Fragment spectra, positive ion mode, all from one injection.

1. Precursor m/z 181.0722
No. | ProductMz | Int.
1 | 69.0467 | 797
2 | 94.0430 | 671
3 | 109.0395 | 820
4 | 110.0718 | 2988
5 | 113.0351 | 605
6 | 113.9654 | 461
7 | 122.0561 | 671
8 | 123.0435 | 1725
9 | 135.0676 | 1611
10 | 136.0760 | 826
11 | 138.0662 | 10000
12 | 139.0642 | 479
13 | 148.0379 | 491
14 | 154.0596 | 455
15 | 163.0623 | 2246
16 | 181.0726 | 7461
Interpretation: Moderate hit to Theobromine, Cn1cnc2c1c(=O)[nH]c(=O)n2C; C7H8N4O2 as [M+H]+. The formula is firmer than the structure. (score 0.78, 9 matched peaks). RT = 37 s.
Peak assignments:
  181.0726 C7H9N4O2+ (precursor)
  163.0623 C7H7N4O+ (H2O lost)
  138.0662 C6H8N3O+ (HNCO lost)
  135.0676 C6H7N4+ (CH2O2 lost)
  113.0351 C4H5N2O2+ (C3H4N2 lost)
  110.0718 C5H8N3+ (C2HNO2 lost)
  109.0395 C5H5N2O+ (C2H4N2O lost)

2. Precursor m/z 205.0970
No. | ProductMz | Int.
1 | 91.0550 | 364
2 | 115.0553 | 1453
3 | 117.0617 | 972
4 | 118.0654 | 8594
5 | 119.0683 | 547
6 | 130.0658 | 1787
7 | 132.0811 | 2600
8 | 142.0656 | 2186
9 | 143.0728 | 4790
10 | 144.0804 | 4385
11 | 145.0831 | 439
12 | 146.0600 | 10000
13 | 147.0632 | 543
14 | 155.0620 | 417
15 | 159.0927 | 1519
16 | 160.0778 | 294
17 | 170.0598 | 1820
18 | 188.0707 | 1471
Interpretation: [M+H]+, C11H12N2O2, NC(Cc1c[nH]c2ccccc12)C(=O)O, Tryptophan [level 2]. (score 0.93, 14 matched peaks). RT = 54 s.
Peak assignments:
  188.0707 C11H10NO2+ (NH3 lost)
  170.0598 C11H8NO+ (H2O + NH3 lost)
  159.0927 C10H11N2+ tryptophan immonium
  146.0600 C9H8NO+ (C2H5NO lost)
  144.0804 C10H10N+ (CH3NO2 lost)
  143.0728 C10H9N+•
  142.0656 C10H8N+ (CH5NO2 lost)
  132.0811 C9H10N+ (C2H3NO2 lost)
  130.0658 C9H8N+ indolylmethyl (quinolinium)
  118.0654 C8H8N+ (C3H5NO2 lost)
  115.0553 C9H7+ (C2H6N2O2 lost)
  91.0550 C7H7+

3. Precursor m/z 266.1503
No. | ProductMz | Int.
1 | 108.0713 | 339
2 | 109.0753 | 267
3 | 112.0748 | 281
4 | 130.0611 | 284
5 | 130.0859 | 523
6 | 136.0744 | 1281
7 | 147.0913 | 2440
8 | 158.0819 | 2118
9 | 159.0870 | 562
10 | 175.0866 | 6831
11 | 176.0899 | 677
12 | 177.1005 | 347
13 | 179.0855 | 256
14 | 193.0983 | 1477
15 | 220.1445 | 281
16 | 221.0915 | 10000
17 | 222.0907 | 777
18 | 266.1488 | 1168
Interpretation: Ion C13H20N3O3+; neutral C13H19N3O3, RDBE 6; structure open. RT = 34 s.
Peak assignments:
  266.1488 C13H20N3O3+ (precursor)
  221.0915 C11H13N2O3+ (C2H7N lost)
  193.0983 C10H13N2O2+ (C3H7NO lost)
  175.0866 C10H11N2O+ (C3H9NO2 lost)
  158.0819 C7H12NO3+
  147.0913 C9H11N2+
  130.0859 C6H12NO2+

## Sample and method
Source given for the study: food metagenome
Instrument: maXis
Extract: ethanol-water
Material: food
Method: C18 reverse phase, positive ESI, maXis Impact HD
Study: GFOP - Food - Plate1-26;28
Tags: Food, Global FoodOmics, GFOP, Beverage
Repository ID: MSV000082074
